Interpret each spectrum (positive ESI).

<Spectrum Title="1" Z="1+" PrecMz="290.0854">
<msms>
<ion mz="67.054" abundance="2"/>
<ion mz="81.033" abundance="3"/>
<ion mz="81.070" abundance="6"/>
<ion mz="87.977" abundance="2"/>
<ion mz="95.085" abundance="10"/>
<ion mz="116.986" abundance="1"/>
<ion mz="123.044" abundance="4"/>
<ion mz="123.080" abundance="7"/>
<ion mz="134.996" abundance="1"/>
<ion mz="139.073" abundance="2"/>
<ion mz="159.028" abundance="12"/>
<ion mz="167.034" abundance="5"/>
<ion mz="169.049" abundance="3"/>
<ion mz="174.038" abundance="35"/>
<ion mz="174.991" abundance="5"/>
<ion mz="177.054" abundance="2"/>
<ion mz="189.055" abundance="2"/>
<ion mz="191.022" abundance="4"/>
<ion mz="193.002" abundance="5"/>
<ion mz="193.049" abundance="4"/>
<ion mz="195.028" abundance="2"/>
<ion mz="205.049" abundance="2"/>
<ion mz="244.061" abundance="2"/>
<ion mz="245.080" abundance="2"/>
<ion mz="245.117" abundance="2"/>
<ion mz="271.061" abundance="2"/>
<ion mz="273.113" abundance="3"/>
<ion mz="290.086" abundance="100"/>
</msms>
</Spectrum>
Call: C10H13N5NaO4+; most likely C10H13N5O4 as [M+Na]+. No structure assigned. Estimated probability 1.00. tR 24 s.
Chance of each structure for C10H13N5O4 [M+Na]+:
  0.27 2'-Deoxyguanosine, N=c1nc(O)c2ncn(C3CC(O)C(CO)O3)c2[nH]1
  0.06 Nc1nc(=O)c2ncn(C3OC(CO)CC3O)c2[nH]1
  0.04 Nn1cnc2c(ncn2C2CC(O)C(CO)O2)c1=O
  0.03 5-[6-(hydroxyamino)purin-9-yl]-2-(hydroxymethyl)oxolan-3-ol, OCC1OC(n2cnc3c(NO)ncnc32)CC1O
  0.60 none of these
Annotated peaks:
  m/z 67.054 C5H7+
  m/z 81.033 C5H5O+
  m/z 81.070 C6H9+
  m/z 95.085 C7H11+
  m/z 123.044 C7H7O2+
  m/z 159.028 C5H4N4NaO+
  m/z 174.038 C5H5N5NaO+
  m/z 290.086 C10H13N5NaO4+ (precursor)

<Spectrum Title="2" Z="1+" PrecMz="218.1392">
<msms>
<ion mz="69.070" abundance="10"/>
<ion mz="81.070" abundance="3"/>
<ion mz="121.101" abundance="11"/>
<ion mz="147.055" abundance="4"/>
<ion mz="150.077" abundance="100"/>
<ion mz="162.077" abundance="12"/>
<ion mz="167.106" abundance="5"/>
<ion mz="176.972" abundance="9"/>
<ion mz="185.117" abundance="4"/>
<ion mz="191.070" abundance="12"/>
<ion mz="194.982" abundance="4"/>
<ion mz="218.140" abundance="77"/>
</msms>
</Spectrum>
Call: C11H16N5+; most likely C11H15N5 as [M+H]+. No structure assigned. Estimated probability 0.93. tR 166 s.
Chance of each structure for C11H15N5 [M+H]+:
  0.18 9-methyl-N-(3-methylbut-2-enyl)purin-6-amine, CC(C)=CCNc1ncnc2c1ncn2C
  0.10 N-methyl-N-(3-methylbut-2-enyl)-7H-purin-6-amine, CC(C)=CCN(C)c1ncnc2nc[nH]c12
  0.07 CC(C)=CCNc1ncnc2c1cnn2C
  0.06 7-methyl-N-(3-methylbut-2-enyl)purin-6-amine, CC(C)=CCNc1ncnc2ncn(C)c12
  0.59 none of these
Annotated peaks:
  m/z 69.070 C5H9+
  m/z 150.077 C6H8N5+
  m/z 162.077 C7H8N5+
  m/z 218.140 C11H16N5+ (precursor)

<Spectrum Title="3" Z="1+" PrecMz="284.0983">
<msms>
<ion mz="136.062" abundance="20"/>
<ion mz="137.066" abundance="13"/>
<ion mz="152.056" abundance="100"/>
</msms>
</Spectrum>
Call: C10H14N5O5+; most likely C10H13N5O5 as [M+H]+. No structure assigned. Estimated probability 0.94. tR 28 s.
Chance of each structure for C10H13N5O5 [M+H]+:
  0.13 Guanosine, Nc1nc2c(ncn2C2OC(CO)C(O)C2O)c(=O)[nH]1
  0.05 Nc1c2ncn(C3OC(CO)C(O)C3O)c2nc[n+]1[O-]
  0.82 none of these
Annotated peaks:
  m/z 136.062 C5H6N5+
  m/z 152.056 C5H6N5O+

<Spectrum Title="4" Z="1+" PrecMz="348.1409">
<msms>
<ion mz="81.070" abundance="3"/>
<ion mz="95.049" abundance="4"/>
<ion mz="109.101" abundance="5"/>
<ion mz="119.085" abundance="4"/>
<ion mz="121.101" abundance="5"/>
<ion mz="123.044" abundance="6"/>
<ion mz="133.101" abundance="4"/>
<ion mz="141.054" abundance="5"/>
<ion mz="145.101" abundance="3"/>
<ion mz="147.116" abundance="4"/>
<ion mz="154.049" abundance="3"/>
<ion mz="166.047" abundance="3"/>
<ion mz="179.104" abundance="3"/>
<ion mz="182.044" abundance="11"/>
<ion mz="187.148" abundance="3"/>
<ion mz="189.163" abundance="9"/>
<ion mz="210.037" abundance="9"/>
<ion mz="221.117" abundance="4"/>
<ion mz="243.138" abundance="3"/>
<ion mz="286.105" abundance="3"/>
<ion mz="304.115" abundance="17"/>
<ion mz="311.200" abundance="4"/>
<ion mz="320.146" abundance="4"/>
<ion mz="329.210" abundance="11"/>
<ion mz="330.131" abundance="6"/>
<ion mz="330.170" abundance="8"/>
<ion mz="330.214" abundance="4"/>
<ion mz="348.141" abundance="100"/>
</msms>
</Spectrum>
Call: C16H23NNaO6+; most likely C16H23NO6 as [M+Na]+. No structure assigned. Estimated probability 0.99. tR 233 s.
Annotated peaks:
  m/z 81.070 C6H9+
  m/z 95.049 C6H7O+
  m/z 109.101 C8H13+
  m/z 119.085 C9H11+
  m/z 123.044 C7H7O2+
  m/z 133.101 C10H13+
  m/z 141.054 C7H9O3+
  m/z 145.101 C11H13+
  m/z 147.116 C11H15+
  m/z 154.049 C7H8NO3+
  m/z 166.047 C6H9NNaO3+
  m/z 179.104 C9H16NaO2+
  m/z 182.044 C8H8NO4+
  m/z 187.148 C14H19+
  m/z 189.163 C14H21+
  m/z 210.037 C7H9NNaO5+
  m/z 221.117 C13H17O3+
  m/z 286.105 C14H17NNaO4+
  m/z 304.115 C14H19NNaO5+
  m/z 320.146 C15H23NNaO5+
  m/z 330.131 C16H21NNaO5+
  m/z 348.141 C16H23NNaO6+ (precursor)

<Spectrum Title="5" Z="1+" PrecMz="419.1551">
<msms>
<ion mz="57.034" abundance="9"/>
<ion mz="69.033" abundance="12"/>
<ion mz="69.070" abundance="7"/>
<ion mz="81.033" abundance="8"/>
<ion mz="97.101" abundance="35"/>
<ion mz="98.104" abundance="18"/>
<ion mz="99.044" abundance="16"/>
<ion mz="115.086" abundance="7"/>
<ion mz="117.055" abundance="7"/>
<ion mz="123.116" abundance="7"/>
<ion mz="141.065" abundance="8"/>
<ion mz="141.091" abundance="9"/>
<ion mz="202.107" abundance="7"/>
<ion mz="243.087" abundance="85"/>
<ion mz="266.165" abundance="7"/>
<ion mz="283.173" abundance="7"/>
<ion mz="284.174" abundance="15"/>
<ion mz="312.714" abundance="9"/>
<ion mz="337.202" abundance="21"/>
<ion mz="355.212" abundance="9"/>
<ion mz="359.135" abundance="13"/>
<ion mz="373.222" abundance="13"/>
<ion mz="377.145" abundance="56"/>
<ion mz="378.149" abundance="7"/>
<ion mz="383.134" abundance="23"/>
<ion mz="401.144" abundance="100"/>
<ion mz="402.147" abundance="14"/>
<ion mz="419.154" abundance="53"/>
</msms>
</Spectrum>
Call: C19H23N4O7+; most likely C19H22N4O7 as [M+H]+. No structure assigned. Likely class: Pteridines and derivatives. Estimated probability 0.97. tR 190 s.
Annotated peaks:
  m/z 57.034 C3H5O+
  m/z 69.033 C4H5O+
  m/z 69.070 C5H9+
  m/z 81.033 C5H5O+
  m/z 97.101 C7H13+
  m/z 99.044 C5H7O2+
  m/z 115.086 C5H11N2O+
  m/z 117.055 C5H9O3+
  m/z 123.116 C9H15+
  m/z 141.065 C6H9N2O2+
  m/z 141.091 C8H13O2+
  m/z 202.107 C9H16NO4+
  m/z 243.087 C12H11N4O2+
  m/z 266.165 C17H20N3+
  m/z 284.174 C17H22N3O+
  m/z 359.135 C17H19N4O5+
  m/z 377.145 C17H21N4O6+
  m/z 383.134 C19H19N4O5+
  m/z 401.144 C19H21N4O6+
  m/z 419.154 C19H23N4O7+ (precursor)

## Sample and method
Species: Alternaria
Acquired on: Q Exactive
Run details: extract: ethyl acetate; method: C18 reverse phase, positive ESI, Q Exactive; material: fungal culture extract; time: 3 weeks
Data set: Chemical and Genetic Fungal Diversity
Keywords: LCMS, ALTERNARIA
